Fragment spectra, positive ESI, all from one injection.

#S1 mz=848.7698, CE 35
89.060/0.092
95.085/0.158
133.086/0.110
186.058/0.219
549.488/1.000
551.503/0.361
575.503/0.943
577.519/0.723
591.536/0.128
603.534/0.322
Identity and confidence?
Best ion formula, uncertain: C53H102NO6+. Retention time: 13.7 min.
Fragment ions: m/z 603.534 C39H71O4+; m/z 591.536 C38H71O4+; m/z 577.519 C37H69O4+; m/z 575.503 C37H67O4+; m/z 551.503 C35H67O4+; m/z 549.488 C35H65O4+; m/z 95.085 C7H11+

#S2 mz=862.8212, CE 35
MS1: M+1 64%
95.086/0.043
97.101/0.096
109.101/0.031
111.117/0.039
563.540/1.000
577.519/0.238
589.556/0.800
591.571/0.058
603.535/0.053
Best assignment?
Best ion formula, uncertain: C55H108NO5+. Retention time: 13.6 min.
Fragment ions: m/z 591.571 C39H75O3+; m/z 589.556 C39H73O3+; m/z 577.519 C37H69O4+; m/z 563.540 C37H71O3+; m/z 97.101 C7H13+; m/z 95.086 C7H11+

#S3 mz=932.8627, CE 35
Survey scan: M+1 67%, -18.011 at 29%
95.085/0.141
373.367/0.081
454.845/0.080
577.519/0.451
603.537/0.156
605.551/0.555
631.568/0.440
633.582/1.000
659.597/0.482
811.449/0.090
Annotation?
[M+NH4]+ of TG 56:2, C59H110O6 (rule-based lipid annotation). Retention time: 13.7 min.
Fragment ions: m/z 659.597 C43H79O4+; m/z 633.582 C41H77O4+; m/z 631.568 C41H75O4+; m/z 605.551 C39H73O4+; m/z 577.519 C37H69O4+; m/z 373.367 C23H49O3+; m/z 95.085 C7H11+

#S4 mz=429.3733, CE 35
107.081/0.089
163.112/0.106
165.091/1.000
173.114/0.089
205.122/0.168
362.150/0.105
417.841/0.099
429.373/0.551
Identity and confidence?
Composition C29H49O2+; not identified further. Retention time: 13.7 min.
Chance of each structure: Cc1c(C)c2c(c(C)c1O)CCC(C)(C=CCC(C)CCCC(C)CCCC(C)C)O2 as [M+H]+: 0.25; 13-hydroxy-alpha-tocopherol, Cc1c(C)c2c(c(C)c1O)CCC(C)(CCCC(C)CCCC(C)CCCC(C)CO)O2 as [M+H-H2O]+: 0.05; C=C(C)C(CCC(C)CCCC(C)C)CCC1(C)CCc2c(C)c(O)c(C)c(C)c2O1 as [M+H]+: 0.04; Cc1c(C)c2c(c(C)c1O)CCC(C)(CCCC(C)CCCC(C)CCCC(C)(C)O)O2 as [M+H-H2O]+: 0.04; other: 0.62
Fragment ions: m/z 429.373 C29H49O2+ (precursor); m/z 205.122 C13H17O2+; m/z 165.091 C10H13O2+; m/z 163.112 C11H15O+

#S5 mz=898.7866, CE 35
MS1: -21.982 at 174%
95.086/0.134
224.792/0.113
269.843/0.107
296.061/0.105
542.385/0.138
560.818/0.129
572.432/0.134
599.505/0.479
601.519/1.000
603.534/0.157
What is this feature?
Ion C57H104NO6+, likely [M+NH4]+ of C57H100O6; structure open. Likely class: Glycerolipids. Retention time: 13.8 min.
Fragment ions: m/z 603.534 C39H71O4+; m/z 601.519 C39H69O4+; m/z 599.505 C39H67O4+; m/z 572.432 C35H58NO5+; m/z 95.086 C7H11+

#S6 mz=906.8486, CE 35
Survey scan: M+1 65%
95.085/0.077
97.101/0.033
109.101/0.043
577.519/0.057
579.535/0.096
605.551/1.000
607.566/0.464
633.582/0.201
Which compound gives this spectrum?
Level 3: TG 54:1 | C57H108O6 | [M+NH4]+. Retention time: 13.8 min.
Fragment ions: m/z 633.582 C41H77O4+; m/z 607.566 C39H75O4+; m/z 605.551 C39H73O4+; m/z 579.535 C37H71O4+; m/z 577.519 C37H69O4+; m/z 109.101 C8H13+; m/z 95.085 C7H11+

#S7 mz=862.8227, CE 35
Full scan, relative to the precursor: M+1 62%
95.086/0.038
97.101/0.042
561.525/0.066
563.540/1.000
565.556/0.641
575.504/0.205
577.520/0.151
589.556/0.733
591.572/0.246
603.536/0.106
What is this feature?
Best ion formula, uncertain: C55H108NO5+. Retention time: 13.7 min.
Fragment ions: m/z 591.572 C39H75O3+; m/z 589.556 C39H73O3+; m/z 577.520 C37H69O4+; m/z 565.556 C37H73O3+; m/z 563.540 C37H71O3+; m/z 561.525 C37H69O3+; m/z 97.101 C7H13+

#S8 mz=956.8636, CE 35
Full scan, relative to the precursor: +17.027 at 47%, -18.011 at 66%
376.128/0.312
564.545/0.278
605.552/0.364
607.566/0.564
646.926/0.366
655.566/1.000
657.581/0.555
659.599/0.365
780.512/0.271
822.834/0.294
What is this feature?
[M+NH4]+ of TG 58:4, C61H110O6 (rule-based lipid annotation). Sum composition; the individual chains are not resolved. Retention time: 13.6 min.
Fragment ions: m/z 659.599 C43H79O4+; m/z 657.581 C43H77O4+; m/z 655.566 C43H75O4+; m/z 607.566 C39H75O4+; m/z 605.552 C39H73O4+

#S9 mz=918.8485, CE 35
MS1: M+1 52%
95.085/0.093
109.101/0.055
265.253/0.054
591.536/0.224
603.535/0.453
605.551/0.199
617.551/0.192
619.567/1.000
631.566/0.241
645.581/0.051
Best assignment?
triacylglycerol; TG 55:2; C58H108O6; [M+NH4]+. Retention time: 13.5 min.
Fragment ions: m/z 645.581 C42H77O4+; m/z 631.566 C41H75O4+; m/z 619.567 C40H75O4+; m/z 617.551 C40H73O4+; m/z 605.551 C39H73O4+; m/z 603.535 C39H71O4+; m/z 591.536 C38H71O4+; m/z 265.253 C18H33O+; m/z 109.101 C8H13+; m/z 95.085 C7H11+

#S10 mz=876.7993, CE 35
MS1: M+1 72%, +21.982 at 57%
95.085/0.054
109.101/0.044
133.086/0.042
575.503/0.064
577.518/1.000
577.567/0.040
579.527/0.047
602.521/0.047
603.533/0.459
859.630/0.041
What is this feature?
Lipid: TG 52:2 (C55H102O6, [M+NH4]+). Sum composition; the individual chains are not resolved. Retention time: 13.8 min.
Fragment ions: m/z 603.533 C39H71O4+; m/z 577.518 C37H69O4+; m/z 575.503 C37H67O4+; m/z 109.101 C8H13+; m/z 95.085 C7H11+

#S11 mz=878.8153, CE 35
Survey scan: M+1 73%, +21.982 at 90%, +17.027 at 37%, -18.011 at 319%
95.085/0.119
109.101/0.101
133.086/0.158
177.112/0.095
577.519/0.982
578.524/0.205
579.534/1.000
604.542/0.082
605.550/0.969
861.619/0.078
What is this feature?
Lipid: TG 52:1 (C55H104O6, [M+NH4]+). Retention time: 13.5 min.
Fragment ions: m/z 605.550 C39H73O4+; m/z 579.534 C37H71O4+; m/z 577.519 C37H69O4+; m/z 109.101 C8H13+; m/z 95.085 C7H11+

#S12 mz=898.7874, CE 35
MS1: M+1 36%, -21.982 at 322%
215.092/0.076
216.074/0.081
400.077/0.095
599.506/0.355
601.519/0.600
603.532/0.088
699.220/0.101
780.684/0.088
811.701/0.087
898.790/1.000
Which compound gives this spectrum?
Best ion formula, uncertain: C57H104NO6+. Retention time: 13.6 min.
Fragment ions: m/z 898.790 C57H104NO6+ (precursor); m/z 780.684 C51H90NO4+ (C6H14O2 lost); m/z 603.532 C39H71O4+; m/z 601.519 C39H69O4+; m/z 215.092 C10H15O5+

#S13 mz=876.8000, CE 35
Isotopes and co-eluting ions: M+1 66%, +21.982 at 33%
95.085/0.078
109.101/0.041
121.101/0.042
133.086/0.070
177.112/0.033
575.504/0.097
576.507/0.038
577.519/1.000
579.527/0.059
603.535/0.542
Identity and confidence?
Lipid: TG 52:2 (C55H102O6, [M+NH4]+). Only the total of carbons and double bonds is known. Retention time: 13.5 min.
Fragment ions: m/z 603.535 C39H71O4+; m/z 577.519 C37H69O4+; m/z 575.504 C37H67O4+; m/z 121.101 C9H13+; m/z 109.101 C8H13+; m/z 95.085 C7H11+

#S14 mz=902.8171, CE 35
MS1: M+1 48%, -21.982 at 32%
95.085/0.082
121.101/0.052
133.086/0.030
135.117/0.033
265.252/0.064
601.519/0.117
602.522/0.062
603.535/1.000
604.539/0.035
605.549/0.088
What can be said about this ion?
Level 3: TG 54:3 | C57H104O6 | [M+NH4]+. Retention time: 13.8 min.
Fragment ions: m/z 605.549 C39H73O4+; m/z 603.535 C39H71O4+; m/z 601.519 C39H69O4+; m/z 265.252 C18H33O+; m/z 121.101 C9H13+; m/z 95.085 C7H11+

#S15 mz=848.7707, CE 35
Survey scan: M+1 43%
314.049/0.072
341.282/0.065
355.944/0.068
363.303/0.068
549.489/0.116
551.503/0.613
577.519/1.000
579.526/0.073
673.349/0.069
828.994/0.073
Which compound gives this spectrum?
Best ion formula, uncertain: C53H102NO6+. Retention time: 13.6 min.
Fragment ions: m/z 577.519 C37H69O4+; m/z 551.503 C35H67O4+; m/z 549.489 C35H65O4+; m/z 363.303 C27H39+; m/z 341.282 C24H37O+

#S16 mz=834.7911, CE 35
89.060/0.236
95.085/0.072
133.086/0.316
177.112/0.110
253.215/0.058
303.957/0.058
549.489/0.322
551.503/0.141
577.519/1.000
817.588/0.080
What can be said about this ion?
Ion C53H104NO5+, likely [M+NH4]+ of C53H100O5; structure open. Retention time: 13.6 min.
Fragment ions: m/z 577.519 C37H69O4+; m/z 551.503 C35H67O4+; m/z 549.489 C35H65O4+; m/z 95.085 C7H11+

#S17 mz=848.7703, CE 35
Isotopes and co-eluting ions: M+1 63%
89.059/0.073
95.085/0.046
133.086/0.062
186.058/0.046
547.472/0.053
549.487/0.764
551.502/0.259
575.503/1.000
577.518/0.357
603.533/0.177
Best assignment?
Level 3: TG 50:2 | C53H98O6 | [M+NH4]+. Retention time: 13.5 min.
Fragment ions: m/z 603.533 C39H71O4+; m/z 577.518 C37H69O4+; m/z 575.503 C37H67O4+; m/z 551.502 C35H67O4+; m/z 549.487 C35H65O4+; m/z 547.472 C35H63O4+; m/z 95.085 C7H11+

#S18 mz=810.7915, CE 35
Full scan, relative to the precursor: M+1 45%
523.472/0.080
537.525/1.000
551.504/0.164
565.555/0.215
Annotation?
Best ion formula, uncertain: C51H104NO5+. Retention time: 13.6 min.
Fragment ions: m/z 565.555 C37H73O3+; m/z 537.525 C35H69O3+

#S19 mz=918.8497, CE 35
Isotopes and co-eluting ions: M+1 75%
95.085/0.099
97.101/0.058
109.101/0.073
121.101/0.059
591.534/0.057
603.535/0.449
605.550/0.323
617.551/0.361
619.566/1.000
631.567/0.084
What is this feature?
triacylglycerol; TG 55:2; C58H108O6; [M+NH4]+. Retention time: 13.6 min.
Fragment ions: m/z 631.567 C41H75O4+; m/z 619.566 C40H75O4+; m/z 617.551 C40H73O4+; m/z 605.550 C39H73O4+; m/z 603.535 C39H71O4+; m/z 591.534 C38H71O4+; m/z 121.101 C9H13+; m/z 109.101 C8H13+; m/z 97.101 C7H13+; m/z 95.085 C7H11+

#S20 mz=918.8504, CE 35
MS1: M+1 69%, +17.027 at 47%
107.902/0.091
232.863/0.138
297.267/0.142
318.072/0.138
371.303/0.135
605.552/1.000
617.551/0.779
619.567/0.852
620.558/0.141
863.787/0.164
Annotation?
Level 3: TG 55:2 | C58H108O6 | [M+NH4]+. Only the total of carbons and double bonds is known. Retention time: 13.8 min.
Fragment ions: m/z 619.567 C40H75O4+; m/z 617.551 C40H73O4+; m/z 605.552 C39H73O4+

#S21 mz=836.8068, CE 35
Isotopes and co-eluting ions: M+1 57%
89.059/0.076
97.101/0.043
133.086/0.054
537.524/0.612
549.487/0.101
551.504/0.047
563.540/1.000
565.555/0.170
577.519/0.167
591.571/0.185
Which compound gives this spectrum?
Best ion formula, uncertain: C53H106NO5+. Retention time: 13.7 min.
Fragment ions: m/z 591.571 C39H75O3+; m/z 565.555 C37H73O3+; m/z 563.540 C37H71O3+; m/z 551.504 C35H67O4+; m/z 537.524 C35H69O3+; m/z 97.101 C7H13+

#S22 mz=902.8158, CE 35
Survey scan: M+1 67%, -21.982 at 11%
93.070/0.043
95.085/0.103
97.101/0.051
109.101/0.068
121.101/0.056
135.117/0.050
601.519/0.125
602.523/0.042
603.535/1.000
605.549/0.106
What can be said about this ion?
triacylglycerol; TG 54:3; C57H104O6; [M+NH4]+. Retention time: 13.7 min.
Fragment ions: m/z 605.549 C39H73O4+; m/z 603.535 C39H71O4+; m/z 601.519 C39H69O4+; m/z 135.117 C10H15+; m/z 121.101 C9H13+; m/z 109.101 C8H13+; m/z 97.101 C7H13+; m/z 95.085 C7H11+; m/z 93.070 C7H9+

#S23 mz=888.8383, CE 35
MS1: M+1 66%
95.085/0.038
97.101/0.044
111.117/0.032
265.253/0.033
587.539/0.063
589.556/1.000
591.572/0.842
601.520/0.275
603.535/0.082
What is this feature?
Best ion formula, uncertain: C57H110NO5+. Retention time: 13.7 min.
Fragment ions: m/z 603.535 C39H71O4+; m/z 591.572 C39H75O3+; m/z 589.556 C39H73O3+; m/z 587.539 C39H71O3+; m/z 97.101 C7H13+

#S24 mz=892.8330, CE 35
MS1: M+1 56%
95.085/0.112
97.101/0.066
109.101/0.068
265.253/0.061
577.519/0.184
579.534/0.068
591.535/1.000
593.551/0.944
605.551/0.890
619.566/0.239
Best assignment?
triacylglycerol; TG 53:1; C56H106O6; [M+NH4]+. Retention time: 13.6 min.
Fragment ions: m/z 619.566 C40H75O4+; m/z 605.551 C39H73O4+; m/z 593.551 C38H73O4+; m/z 591.535 C38H71O4+; m/z 579.534 C37H71O4+; m/z 577.519 C37H69O4+; m/z 265.253 C18H33O+; m/z 109.101 C8H13+; m/z 97.101 C7H13+; m/z 95.085 C7H11+

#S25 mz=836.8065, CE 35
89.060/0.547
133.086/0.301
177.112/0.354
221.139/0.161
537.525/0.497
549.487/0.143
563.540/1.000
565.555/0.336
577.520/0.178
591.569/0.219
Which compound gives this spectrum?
Best ion formula, uncertain: C53H106NO5+. Retention time: 13.8 min.
Fragment ions: m/z 591.569 C39H75O3+; m/z 565.555 C37H73O3+; m/z 563.540 C37H71O3+; m/z 537.525 C35H69O3+

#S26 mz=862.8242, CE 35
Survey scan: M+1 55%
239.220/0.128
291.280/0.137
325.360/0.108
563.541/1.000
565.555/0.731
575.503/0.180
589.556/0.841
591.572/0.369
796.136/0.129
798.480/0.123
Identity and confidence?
Best ion formula, uncertain: C55H108NO5+. Retention time: 13.8 min.
Fragment ions: m/z 591.572 C39H75O3+; m/z 589.556 C39H73O3+; m/z 565.555 C37H73O3+; m/z 563.541 C37H71O3+

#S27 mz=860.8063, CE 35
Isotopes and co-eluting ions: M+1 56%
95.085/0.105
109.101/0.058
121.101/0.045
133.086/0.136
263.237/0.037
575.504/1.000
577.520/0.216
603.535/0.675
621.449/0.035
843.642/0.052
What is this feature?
Ion C55H106NO5+, likely [M+NH4]+ of C55H102O5; structure open. Retention time: 13.6 min.
Fragment ions: m/z 603.535 C39H71O4+; m/z 577.520 C37H69O4+; m/z 575.504 C37H67O4+; m/z 121.101 C9H13+; m/z 109.101 C8H13+; m/z 95.085 C7H11+

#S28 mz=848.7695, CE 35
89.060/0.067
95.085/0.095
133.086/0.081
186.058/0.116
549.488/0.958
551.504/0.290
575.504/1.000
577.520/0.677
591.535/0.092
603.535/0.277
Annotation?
[M+NH4]+ of TG 50:2, C53H98O6 (rule-based lipid annotation). Sum composition; the individual chains are not resolved. Retention time: 13.8 min.
Fragment ions: m/z 603.535 C39H71O4+; m/z 591.535 C38H71O4+; m/z 577.520 C37H69O4+; m/z 575.504 C37H67O4+; m/z 551.504 C35H67O4+; m/z 549.488 C35H65O4+; m/z 95.085 C7H11+

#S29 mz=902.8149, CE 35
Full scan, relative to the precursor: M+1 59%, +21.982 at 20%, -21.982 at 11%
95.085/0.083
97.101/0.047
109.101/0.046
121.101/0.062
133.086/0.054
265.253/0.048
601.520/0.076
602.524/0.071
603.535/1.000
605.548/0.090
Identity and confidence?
[M+NH4]+ of TG 54:3, C57H104O6 (rule-based lipid annotation). Retention time: 13.6 min.
Fragment ions: m/z 605.548 C39H73O4+; m/z 603.535 C39H71O4+; m/z 601.520 C39H69O4+; m/z 265.253 C18H33O+; m/z 121.101 C9H13+; m/z 109.101 C8H13+; m/z 97.101 C7H13+; m/z 95.085 C7H11+

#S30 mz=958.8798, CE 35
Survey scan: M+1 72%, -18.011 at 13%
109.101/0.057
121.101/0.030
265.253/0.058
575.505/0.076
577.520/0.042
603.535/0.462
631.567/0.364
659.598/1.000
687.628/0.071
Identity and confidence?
Lipid: TG 58:3 (C61H112O6, [M+NH4]+). Sum composition; the individual chains are not resolved. Retention time: 13.7 min.
Fragment ions: m/z 687.628 C45H83O4+; m/z 659.598 C43H79O4+; m/z 631.567 C41H75O4+; m/z 603.535 C39H71O4+; m/z 577.520 C37H69O4+; m/z 265.253 C18H33O+; m/z 109.101 C8H13+

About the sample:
Organism or sample type: Homo sapiens
Acquired on: Obitrap ID-X Tribrid
Study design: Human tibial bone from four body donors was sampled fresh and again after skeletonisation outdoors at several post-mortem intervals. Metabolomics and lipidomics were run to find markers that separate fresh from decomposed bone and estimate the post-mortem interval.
Sample metadata: clinical group: deceased body donor; method: reversed-phase C18, positive ESI, lipidomics; material: tibial bone; time: 2-10 days (fresh, pre-placement); decomposition stage: Fresh
Dataset: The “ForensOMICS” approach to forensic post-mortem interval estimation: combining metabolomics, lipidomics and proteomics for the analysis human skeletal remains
